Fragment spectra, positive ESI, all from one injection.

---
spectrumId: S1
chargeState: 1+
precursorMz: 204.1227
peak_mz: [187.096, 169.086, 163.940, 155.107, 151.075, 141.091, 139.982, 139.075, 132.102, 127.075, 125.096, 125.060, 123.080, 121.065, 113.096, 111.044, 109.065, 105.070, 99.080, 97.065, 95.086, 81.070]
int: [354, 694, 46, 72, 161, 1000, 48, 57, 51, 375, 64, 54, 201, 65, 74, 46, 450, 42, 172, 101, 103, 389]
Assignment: Composition C9H18NO4+; not identified further. Elutes at 0.6 min.
Fragment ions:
  m/z 81.070 C6H9+
  m/z 95.086 C7H11+
  m/z 97.065 C6H9O+
  m/z 99.080 C6H11O+
  m/z 105.070 C8H9+ (loss of CH9NO4)
  m/z 109.065 C7H9O+ (loss of C2H9NO3)
  m/z 111.044 C6H7O2+ (loss of C3H11NO2)
  m/z 113.096 C7H13O+ (loss of C2H5NO3)
  m/z 121.065 C8H9O+ (loss of CH9NO3)
  m/z 125.060 C7H9O2+ (loss of C2H9NO2)
  m/z 127.075 C7H11O2+ (loss of C2H7NO2)
  m/z 139.075 C8H11O2+ (loss of CH7NO2)
  m/z 141.091 C8H13O2+ (loss of CH5NO2)
  m/z 151.075 C9H11O2+ (loss of 2 H2O + NH3)
  m/z 169.086 C9H13O3+ (loss of H2O + NH3)
  m/z 187.096 C9H15O4+ (loss of NH3)

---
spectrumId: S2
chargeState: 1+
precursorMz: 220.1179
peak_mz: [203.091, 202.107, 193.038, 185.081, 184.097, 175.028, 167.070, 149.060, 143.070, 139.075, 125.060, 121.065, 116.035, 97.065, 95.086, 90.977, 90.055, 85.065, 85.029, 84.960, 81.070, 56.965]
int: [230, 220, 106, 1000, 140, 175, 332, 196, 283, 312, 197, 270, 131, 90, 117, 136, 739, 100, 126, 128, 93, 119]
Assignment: C9H18NO5+; most likely C9H17NO5 as [M+H]+. No structure assigned. Elutes at 0.6 min.
Candidates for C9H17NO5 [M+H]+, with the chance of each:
  pantothenic acid, CC(C)(CO)C(O)C(=O)NCCC(=O)O: 28%
  none of these: 72%
Fragment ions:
  m/z 81.070 C6H9+
  m/z 85.029 C4H5O2+
  m/z 85.065 C5H9O+
  m/z 90.055 C3H8NO2+
  m/z 95.086 C7H11+
  m/z 97.065 C6H9O+
  m/z 116.035 C4H6NO3+
  m/z 121.065 C8H9O+ (loss of CH9NO4)
  m/z 125.060 C7H9O2+ (loss of C2H9NO3)
  m/z 139.075 C8H11O2+ (loss of CH7NO3)
  m/z 143.070 C7H11O3+ (loss of C2H7NO2)
  m/z 149.060 C9H9O2+ (loss of H9NO3)
  m/z 167.070 C9H11O3+ (loss of 2 H2O + NH3)
  m/z 184.097 C9H14NO3+ (loss of 2 H2O)
  m/z 185.081 C9H13O4+ (loss of H2O + NH3)
  m/z 202.107 C9H16NO4+ (loss of H2O)
  m/z 203.091 C9H15O5+ (loss of NH3)

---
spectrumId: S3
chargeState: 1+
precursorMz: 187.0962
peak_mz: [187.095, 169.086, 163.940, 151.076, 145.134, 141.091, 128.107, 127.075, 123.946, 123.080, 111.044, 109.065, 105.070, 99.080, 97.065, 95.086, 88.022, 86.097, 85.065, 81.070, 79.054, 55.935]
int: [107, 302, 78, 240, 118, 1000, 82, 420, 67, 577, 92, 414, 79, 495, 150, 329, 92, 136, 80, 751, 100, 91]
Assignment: Precursor ion composition C9H15O4+; no structure assigned. May be an in-source fragment of S1. Elutes at 0.7 min.
Fragment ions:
  m/z 79.054 C6H7+
  m/z 81.070 C6H9+
  m/z 85.065 C5H9O+
  m/z 95.086 C7H11+ (loss of C2H4O4)
  m/z 97.065 C6H9O+ (loss of C3H6O3)
  m/z 99.080 C6H11O+ (loss of C3H4O3)
  m/z 105.070 C8H9+ (loss of CH6O4)
  m/z 109.065 C7H9O+ (loss of C2H6O3)
  m/z 111.044 C6H7O2+ (loss of C3H8O2)
  m/z 127.075 C7H11O2+ (loss of C2H4O2)
  m/z 141.091 C8H13O2+ (loss of CH2O2)
  m/z 151.076 C9H11O2+ (loss of 2 H2O)
  m/z 169.086 C9H13O3+ (loss of H2O)
  m/z 187.095 C9H15O4+ precursor

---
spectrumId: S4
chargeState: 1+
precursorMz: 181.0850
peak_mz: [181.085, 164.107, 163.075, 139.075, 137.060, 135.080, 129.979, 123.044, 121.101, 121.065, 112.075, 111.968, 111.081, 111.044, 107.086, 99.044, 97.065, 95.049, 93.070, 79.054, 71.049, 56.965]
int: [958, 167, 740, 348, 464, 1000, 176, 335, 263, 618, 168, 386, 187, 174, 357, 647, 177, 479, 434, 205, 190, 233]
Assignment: Composition C10H13O3+; not identified further. Elutes at 0.7 min.
Fragment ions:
  m/z 71.049 C4H7O+
  m/z 79.054 C6H7+
  m/z 93.070 C7H9+ (loss of C3H4O3)
  m/z 95.049 C6H7O+ (loss of C4H6O2)
  m/z 97.065 C6H9O+ (loss of C4H4O2)
  m/z 99.044 C5H7O2+ (loss of C5H6O)
  m/z 107.086 C8H11+ (loss of C2H2O3)
  m/z 111.044 C6H7O2+ (loss of C4H6O)
  m/z 111.081 C7H11O+ (loss of C3H2O2)
  m/z 121.065 C8H9O+ (loss of C2H4O2)
  m/z 123.044 C7H7O2+ (loss of C3H6O)
  m/z 137.060 C8H9O2+ (loss of C2H4O)
  m/z 139.075 C8H11O2+ (loss of C2H2O)
  m/z 163.075 C10H11O2+ (loss of H2O)
  m/z 181.085 C10H13O3+ precursor

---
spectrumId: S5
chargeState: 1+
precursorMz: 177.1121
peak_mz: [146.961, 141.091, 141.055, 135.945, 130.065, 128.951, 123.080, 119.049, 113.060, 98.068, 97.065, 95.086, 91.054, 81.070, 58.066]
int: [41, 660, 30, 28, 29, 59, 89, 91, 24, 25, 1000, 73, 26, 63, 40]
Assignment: C8H17O4+; most likely C8H16O4 as [M+H]+. No structure assigned. Elutes at 0.7 min.
Candidates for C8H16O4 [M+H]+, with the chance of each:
  CC(O)C1(O)CCC(O)OC1C (in silico): 18%
  2,3-Dihydropyrenophorolic acid, CC(O)CCC(O)CCC(=O)O: 4%
  none of these: 78%
Fragment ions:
  m/z 81.070 C6H9+ (loss of C2H8O4)
  m/z 95.086 C7H11+ (loss of CH6O4)
  m/z 97.065 C6H9O+ (loss of C2H8O3)
  m/z 141.091 C8H13O2+ (loss of 2 H2O)

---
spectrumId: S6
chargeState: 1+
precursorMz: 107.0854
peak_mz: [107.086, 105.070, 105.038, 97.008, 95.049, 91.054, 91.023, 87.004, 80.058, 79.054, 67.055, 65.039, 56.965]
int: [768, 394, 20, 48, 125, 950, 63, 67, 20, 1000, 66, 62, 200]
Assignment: Composition C8H11+; not identified further. May be an in-source fragment. Elutes at 0.8 min.
Fragment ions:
  m/z 65.039 C5H5+ (loss of C3H6)
  m/z 67.055 C5H7+ (loss of C3H4)
  m/z 79.054 C6H7+ (loss of C2H4)
  m/z 91.054 C7H7+ (loss of CH4)
  m/z 107.086 C8H11+ precursor

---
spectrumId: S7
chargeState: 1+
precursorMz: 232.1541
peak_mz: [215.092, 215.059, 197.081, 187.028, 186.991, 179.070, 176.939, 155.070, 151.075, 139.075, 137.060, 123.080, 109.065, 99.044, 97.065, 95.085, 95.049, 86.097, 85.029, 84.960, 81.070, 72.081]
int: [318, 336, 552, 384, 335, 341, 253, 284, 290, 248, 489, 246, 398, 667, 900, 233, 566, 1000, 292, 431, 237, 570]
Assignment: Composition C11H22NO4+; not identified further. Elutes at 0.8 min.
Fragment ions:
  m/z 81.070 C6H9+
  m/z 85.029 C4H5O2+
  m/z 95.049 C6H7O+
  m/z 95.085 C7H11+
  m/z 97.065 C6H9O+
  m/z 99.044 C5H7O2+
  m/z 109.065 C7H9O+
  m/z 137.060 C8H9O2+ (loss of C3H13NO2)
  m/z 139.075 C8H11O2+ (loss of C3H11NO2)
  m/z 151.075 C9H11O2+ (loss of C2H11NO2)
  m/z 155.070 C8H11O3+ (loss of C3H11NO)

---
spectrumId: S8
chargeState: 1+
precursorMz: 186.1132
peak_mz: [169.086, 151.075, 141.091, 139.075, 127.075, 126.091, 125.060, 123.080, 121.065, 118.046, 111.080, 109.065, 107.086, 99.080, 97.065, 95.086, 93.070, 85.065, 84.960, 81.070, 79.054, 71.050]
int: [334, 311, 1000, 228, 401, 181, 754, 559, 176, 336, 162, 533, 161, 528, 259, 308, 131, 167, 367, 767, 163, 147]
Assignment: C9H16NO3+; most likely C9H12O3 as [M+NH4]+. No structure assigned. Elutes at 0.9 min.
Fragment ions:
  m/z 71.050 C4H7O+
  m/z 79.054 C6H7+
  m/z 81.070 C6H9+
  m/z 85.065 C5H9O+
  m/z 93.070 C7H9+ (loss of C2H7NO3)
  m/z 95.086 C7H11+ (loss of C2H5NO3)
  m/z 97.065 C6H9O+ (loss of C3H7NO2)
  m/z 99.080 C6H11O+ (loss of C3H5NO2)
  m/z 107.086 C8H11+ (loss of CH5NO3)
  m/z 109.065 C7H9O+ (loss of C2H7NO2)
  m/z 111.080 C7H11O+ (loss of C2H5NO2)
  m/z 121.065 C8H9O+ (loss of CH7NO2)
  m/z 125.060 C7H9O2+ (loss of C2H7NO)
  m/z 127.075 C7H11O2+ (loss of C2H5NO)
  m/z 139.075 C8H11O2+ (loss of CH5NO)
  m/z 141.091 C8H13O2+ (loss of CH3NO)
  m/z 151.075 C9H11O2+ (loss of H2O + NH3)
  m/z 169.086 C9H13O3+ (loss of NH3)

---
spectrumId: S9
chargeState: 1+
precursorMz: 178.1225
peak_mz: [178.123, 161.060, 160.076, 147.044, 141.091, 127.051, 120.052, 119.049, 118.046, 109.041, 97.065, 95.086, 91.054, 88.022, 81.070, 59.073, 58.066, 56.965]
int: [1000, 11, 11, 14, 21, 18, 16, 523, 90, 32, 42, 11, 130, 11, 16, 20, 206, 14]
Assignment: Composition C11H16NO+; not identified further. Elutes at 0.9 min.
Candidates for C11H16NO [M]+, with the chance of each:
  (3-formylphenyl)methyl-trimethylazanium, C[N+](C)(C)Cc1cccc(C=O)c1: 30%
  (2-formylphenyl)methyl-trimethylazanium, C[N+](C)(C)Cc1ccccc1C=O: 27%
  trimethyl(phenacyl)azanium, C[N+](C)(C)CC(=O)c1ccccc1: 16%
  (4-formylphenyl)methyl-trimethylazanium, C[N+](C)(C)Cc1ccc(C=O)cc1: 4%
  none of these: 23%
Fragment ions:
  m/z 58.066 C3H8N+
  m/z 91.054 C7H7+ (loss of C4H9NO)
  m/z 97.065 C6H9O+ (loss of C5H7N)
  m/z 119.049 C8H7O+ (loss of C3H9N)
  m/z 178.123 C11H16NO+ precursor

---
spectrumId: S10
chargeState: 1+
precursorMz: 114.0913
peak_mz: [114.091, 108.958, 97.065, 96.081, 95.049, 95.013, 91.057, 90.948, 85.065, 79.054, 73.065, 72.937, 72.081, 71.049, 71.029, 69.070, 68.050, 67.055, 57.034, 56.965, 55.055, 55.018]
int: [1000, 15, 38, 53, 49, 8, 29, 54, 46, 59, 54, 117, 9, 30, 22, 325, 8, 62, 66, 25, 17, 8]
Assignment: Composition C6H12NO+; not identified further. Elutes at 0.9 min.
Fragment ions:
  m/z 55.055 C4H7+ (loss of C2H5NO)
  m/z 57.034 C3H5O+ (loss of C3H7N)
  m/z 67.055 C5H7+ (loss of CH5NO)
  m/z 69.070 C5H9+ (loss of CH3NO)
  m/z 71.049 C4H7O+ (loss of C2H5N)
  m/z 73.065 C4H9O+ (loss of C2H3N)
  m/z 79.054 C6H7+ (loss of H2O + NH3)
  m/z 85.065 C5H9O+ (loss of CH3N)
  m/z 96.081 C6H10N+ (loss of H2O)
  m/z 97.065 C6H9O+ (loss of NH3)
  m/z 114.091 C6H12NO+ precursor

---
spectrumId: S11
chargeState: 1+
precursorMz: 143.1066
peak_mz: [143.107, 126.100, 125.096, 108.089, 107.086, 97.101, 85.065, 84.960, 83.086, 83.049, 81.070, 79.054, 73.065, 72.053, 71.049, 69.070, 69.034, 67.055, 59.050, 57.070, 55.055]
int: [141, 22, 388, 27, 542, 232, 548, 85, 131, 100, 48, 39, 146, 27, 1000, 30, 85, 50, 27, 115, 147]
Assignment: Composition C8H15O2+; not identified further. Elutes at 0.9 min.
Fragment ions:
  m/z 55.055 C4H7+ (loss of C4H8O2)
  m/z 57.070 C4H9+ (loss of C4H6O2)
  m/z 67.055 C5H7+ (loss of C3H8O2)
  m/z 69.034 C4H5O+ (loss of C4H10O)
  m/z 71.049 C4H7O+ (loss of C4H8O)
  m/z 73.065 C4H9O+ (loss of C4H6O)
  m/z 81.070 C6H9+ (loss of C2H6O2)
  m/z 83.049 C5H7O+ (loss of C3H8O)
  m/z 83.086 C6H11+ (loss of C2H4O2)
  m/z 85.065 C5H9O+ (loss of C3H6O)
  m/z 97.101 C7H13+ (loss of CH2O2)
  m/z 107.086 C8H11+ (loss of 2 H2O)
  m/z 143.107 C8H15O2+ precursor

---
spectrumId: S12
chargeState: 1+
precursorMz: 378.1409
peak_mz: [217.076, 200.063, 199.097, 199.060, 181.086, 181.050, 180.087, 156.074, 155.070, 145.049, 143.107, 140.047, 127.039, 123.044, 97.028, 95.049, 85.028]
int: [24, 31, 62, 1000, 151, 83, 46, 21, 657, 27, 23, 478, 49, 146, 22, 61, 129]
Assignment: [M+NH4]+ of C15H20O10: Glucosyringic acid, COc1cc(C(=O)O)cc(OC)c1OC1OC(CO)C(O)C(O)C1O, or an isomer much like it. Elutes at 1.0 min.
Candidates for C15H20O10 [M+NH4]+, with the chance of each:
  Glucosyringic acid, COc1cc(C(=O)O)cc(OC)c1OC1OC(CO)C(O)C(O)C1O: 35%
  Benzoic acid + 1O, 2MeO, O-Hex, COc1cc(C(=O)OC2OC(CO)C(O)C(O)C2O)cc(OC)c1O: 18%
  none of these: 47%
Fragment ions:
  m/z 85.028 C4H5O2+
  m/z 95.049 C6H7O+
  m/z 123.044 C7H7O2+
  m/z 127.039 C6H7O3+
  m/z 140.047 C7H8O3+•
  m/z 155.070 C8H11O3+
  m/z 180.087 C6H14NO5+
  m/z 181.050 C9H9O4+
  m/z 181.086 C10H13O3+
  m/z 199.060 C9H11O5+
  m/z 199.097 C10H15O4+

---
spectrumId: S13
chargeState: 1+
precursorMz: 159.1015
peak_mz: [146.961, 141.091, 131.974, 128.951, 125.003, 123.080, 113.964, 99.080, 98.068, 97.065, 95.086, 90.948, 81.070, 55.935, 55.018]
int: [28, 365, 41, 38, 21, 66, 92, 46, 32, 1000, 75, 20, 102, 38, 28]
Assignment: C8H15O3+; most likely C8H14O3 as [M+H]+. No structure assigned. Elutes at 1.0 min.
Fragment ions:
  m/z 81.070 C6H9+ (loss of C2H6O3)
  m/z 95.086 C7H11+ (loss of CH2O2 + H2O)
  m/z 97.065 C6H9O+ (loss of C2H6O2)
  m/z 99.080 C6H11O+ (loss of C2H4O2)
  m/z 141.091 C8H13O2+ (loss of H2O)

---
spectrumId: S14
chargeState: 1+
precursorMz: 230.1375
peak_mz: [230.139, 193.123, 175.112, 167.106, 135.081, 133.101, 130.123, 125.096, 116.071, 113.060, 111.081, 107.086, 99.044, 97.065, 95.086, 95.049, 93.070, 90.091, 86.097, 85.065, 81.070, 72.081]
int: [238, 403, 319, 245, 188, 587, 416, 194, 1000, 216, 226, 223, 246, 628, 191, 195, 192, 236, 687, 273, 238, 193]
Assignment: Composition C11H20NO4+; not identified further. Elutes at 1.0 min.
Fragment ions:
  m/z 81.070 C6H9+
  m/z 85.065 C5H9O+
  m/z 93.070 C7H9+
  m/z 95.049 C6H7O+
  m/z 95.086 C7H11+
  m/z 97.065 C6H9O+
  m/z 99.044 C5H7O2+
  m/z 107.086 C8H11+
  m/z 111.081 C7H11O+
  m/z 113.060 C6H9O2+
  m/z 167.106 C10H15O2+ (loss of CH5NO2)
  m/z 230.139 C11H20NO4+ precursor

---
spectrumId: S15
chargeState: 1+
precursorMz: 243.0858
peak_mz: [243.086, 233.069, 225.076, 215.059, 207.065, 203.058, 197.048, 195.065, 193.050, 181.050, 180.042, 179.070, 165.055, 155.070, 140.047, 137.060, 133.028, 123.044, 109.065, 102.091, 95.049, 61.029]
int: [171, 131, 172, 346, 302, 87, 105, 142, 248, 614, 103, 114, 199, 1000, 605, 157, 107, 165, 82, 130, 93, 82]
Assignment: C11H15O6+; most likely C11H14O6 as [M+H]+. No structure assigned. Likely class: Organooxygen compounds. Elutes at 1.1 min.
Candidates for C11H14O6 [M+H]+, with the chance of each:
  2,3-dihydroxy-1-(4-hydroxy-3,5-dimethoxyphenyl)propan-1-one, COc1cc(C(=O)C(O)CO)cc(OC)c1O: 48%
  methyl 2-hydroxy-2-(4-hydroxy-3,5-dimethoxyphenyl)acetate, COC(=O)C(O)c1cc(OC)c(O)c(OC)c1: 4%
  none of these: 48%
Fragment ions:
  m/z 61.029 C2H5O2+
  m/z 95.049 C6H7O+
  m/z 109.065 C7H9O+
  m/z 123.044 C7H7O2+
  m/z 133.028 C8H5O2+
  m/z 137.060 C8H9O2+
  m/z 140.047 C7H8O3+•
  m/z 155.070 C8H11O3+ (loss of C3H4O3)
  m/z 165.055 C9H9O3+ (loss of C2H6O3)
  m/z 179.070 C10H11O3+ (loss of CH2O2 + H2O)
  m/z 180.042 C9H8O4+•
  m/z 181.050 C9H9O4+ (loss of C2H6O2)
  m/z 193.050 C10H9O4+ (loss of CH6O2)
  m/z 195.065 C10H11O4+ (loss of CH4O2)
  m/z 207.065 C11H11O4+ (loss of 2 H2O)
  m/z 225.076 C11H13O5+ (loss of H2O)
  m/z 243.086 C11H15O6+ precursor

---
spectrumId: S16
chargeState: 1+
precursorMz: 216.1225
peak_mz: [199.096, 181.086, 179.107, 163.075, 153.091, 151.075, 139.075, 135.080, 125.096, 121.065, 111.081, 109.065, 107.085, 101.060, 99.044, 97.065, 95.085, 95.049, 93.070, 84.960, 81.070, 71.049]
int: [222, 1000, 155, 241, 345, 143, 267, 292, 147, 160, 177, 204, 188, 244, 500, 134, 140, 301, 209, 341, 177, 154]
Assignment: Composition C10H18NO4+; not identified further. Elutes at 1.1 min.
Fragment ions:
  m/z 71.049 C4H7O+
  m/z 81.070 C6H9+
  m/z 93.070 C7H9+
  m/z 95.049 C6H7O+
  m/z 95.085 C7H11+
  m/z 97.065 C6H9O+
  m/z 99.044 C5H7O2+
  m/z 101.060 C5H9O2+
  m/z 107.085 C8H11+
  m/z 109.065 C7H9O+
  m/z 111.081 C7H11O+
  m/z 121.065 C8H9O+ (loss of C2H9NO3)
  m/z 139.075 C8H11O2+ (loss of C2H7NO2)
  m/z 151.075 C9H11O2+ (loss of CH7NO2)
  m/z 153.091 C9H13O2+ (loss of CH5NO2)
  m/z 163.075 C10H11O2+ (loss of 2 H2O + NH3)
  m/z 181.086 C10H13O3+ (loss of H2O + NH3)
  m/z 199.096 C10H15O4+ (loss of NH3)

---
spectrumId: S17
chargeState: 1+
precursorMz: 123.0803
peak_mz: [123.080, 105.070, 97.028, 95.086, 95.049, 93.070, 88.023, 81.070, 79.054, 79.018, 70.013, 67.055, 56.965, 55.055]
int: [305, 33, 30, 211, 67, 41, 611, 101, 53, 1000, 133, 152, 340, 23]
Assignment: C8H11O+; most likely C8H10O as [M+H]+. No structure assigned. Elutes at 1.1 min.
Fragment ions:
  m/z 67.055 C5H7+ (loss of C3H4O)
  m/z 79.018 C5H3O+ (loss of C3H8)
  m/z 79.054 C6H7+ (loss of C2H4O)
  m/z 81.070 C6H9+ (loss of C2H2O)
  m/z 93.070 C7H9+ (loss of CH2O)
  m/z 95.049 C6H7O+ (loss of C2H4)
  m/z 95.086 C7H11+ (loss of CO)

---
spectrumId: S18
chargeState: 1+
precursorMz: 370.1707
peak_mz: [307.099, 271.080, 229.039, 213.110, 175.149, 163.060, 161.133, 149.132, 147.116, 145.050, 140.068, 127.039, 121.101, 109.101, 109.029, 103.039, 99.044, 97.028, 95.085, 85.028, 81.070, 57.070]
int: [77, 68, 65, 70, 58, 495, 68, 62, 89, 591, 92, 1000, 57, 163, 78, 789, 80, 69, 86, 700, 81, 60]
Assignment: C14H28NO10+; most likely C14H24O10 as [M+NH4]+. No structure assigned. Likely class: Saccharolipids. Elutes at 1.2 min.
Candidates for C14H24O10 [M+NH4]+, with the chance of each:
  CCOC1OC(COC(=O)CC(C)(O)CC(=O)O)C(O)C(O)C1O: 23%
  CCOC1OC(CO)C(OC(=O)CC(C)(O)CC(=O)O)C(O)C1O: 7%
  none of these: 70%
Fragment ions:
  m/z 57.070 C4H9+
  m/z 81.070 C6H9+
  m/z 85.028 C4H5O2+
  m/z 95.085 C7H11+
  m/z 97.028 C5H5O2+
  m/z 99.044 C5H7O2+
  m/z 103.039 C4H7O3+
  m/z 109.029 C6H5O2+
  m/z 109.101 C8H13+
  m/z 127.039 C6H7O3+
  m/z 145.050 C6H9O4+
  m/z 147.116 C11H15+
  m/z 149.132 C11H17+
  m/z 161.133 C12H17+
  m/z 163.060 C6H11O5+
  m/z 175.149 C13H19+

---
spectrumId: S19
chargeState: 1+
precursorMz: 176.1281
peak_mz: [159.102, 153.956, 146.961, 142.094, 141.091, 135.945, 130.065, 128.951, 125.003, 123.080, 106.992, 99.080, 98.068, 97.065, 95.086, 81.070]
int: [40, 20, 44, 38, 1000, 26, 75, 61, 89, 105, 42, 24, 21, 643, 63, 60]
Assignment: C8H18NO3+; most likely C8H14O3 as [M+NH4]+. No structure assigned. Elutes at 1.2 min.
Candidates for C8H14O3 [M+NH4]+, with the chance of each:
  5-ethyl-5-[(1R)-1-hydroxyethyl]oxolan-2-one, CCC1(C(C)O)CCC(=O)O1: 5%
  4-ethyl-5-oxohexanoic acid, CCC(CCC(=O)O)C(C)=O: 5%
  6-(1-hydroxyethyl)-5-methyloxan-2-one, CC(O)C1OC(=O)CCC1C: 4%
  none of these: 86%
Fragment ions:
  m/z 81.070 C6H9+ (loss of C2H9NO3)
  m/z 95.086 C7H11+ (loss of CH7NO3)
  m/z 97.065 C6H9O+ (loss of C2H9NO2)
  m/z 141.091 C8H13O2+ (loss of H2O + NH3)
  m/z 159.102 C8H15O3+ (loss of NH3)

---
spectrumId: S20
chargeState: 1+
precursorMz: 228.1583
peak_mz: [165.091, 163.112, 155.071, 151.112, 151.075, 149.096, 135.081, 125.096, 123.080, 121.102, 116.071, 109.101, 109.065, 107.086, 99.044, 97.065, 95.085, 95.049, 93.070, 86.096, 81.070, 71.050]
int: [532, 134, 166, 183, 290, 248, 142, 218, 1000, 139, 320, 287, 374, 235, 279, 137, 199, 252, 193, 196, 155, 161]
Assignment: Composition C12H22NO3+; not identified further. Elutes at 1.2 min.
Fragment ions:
  m/z 71.050 C4H7O+
  m/z 81.070 C6H9+
  m/z 93.070 C7H9+
  m/z 95.049 C6H7O+
  m/z 95.085 C7H11+
  m/z 97.065 C6H9O+
  m/z 99.044 C5H7O2+
  m/z 107.086 C8H11+
  m/z 109.065 C7H9O+
  m/z 109.101 C8H13+
  m/z 149.096 C10H13O+ (loss of C2H9NO2)
  m/z 151.075 C9H11O2+ (loss of C3H11NO)
  m/z 151.112 C10H15O+ (loss of C2H7NO2)
  m/z 155.071 C8H11O3+ (loss of C4H11N)
  m/z 163.112 C11H15O+ (loss of CH7NO2)
  m/z 165.091 C10H13O2+ (loss of C2H9NO)

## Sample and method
Sample origin: Homo sapiens
MS platform: Q Exactive
Preparation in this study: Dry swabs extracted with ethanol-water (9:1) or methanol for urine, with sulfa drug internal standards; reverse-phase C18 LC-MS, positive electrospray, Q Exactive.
Clinical group: healthy
Extract: ethanol-water (9:1)
Method: C18 positive ESI, Q Exactive
Material: anal region
Dataset: Amerindians UrbanizationGradient
Accession: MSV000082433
